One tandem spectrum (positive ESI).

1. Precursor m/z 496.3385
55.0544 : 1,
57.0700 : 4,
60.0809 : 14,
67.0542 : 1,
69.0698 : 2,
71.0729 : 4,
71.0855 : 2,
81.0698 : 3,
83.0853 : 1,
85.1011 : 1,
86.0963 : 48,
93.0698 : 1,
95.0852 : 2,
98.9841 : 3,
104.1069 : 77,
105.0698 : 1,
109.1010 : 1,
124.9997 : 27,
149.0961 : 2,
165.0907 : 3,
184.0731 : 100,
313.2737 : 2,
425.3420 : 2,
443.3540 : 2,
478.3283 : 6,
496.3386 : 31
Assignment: Level 3: LPC 16:0 | C24H50NO7P | [M+H]+. tR 7.5 min.

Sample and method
Organism or sample type: Mus musculus
Instrument: Q Exactive
Title: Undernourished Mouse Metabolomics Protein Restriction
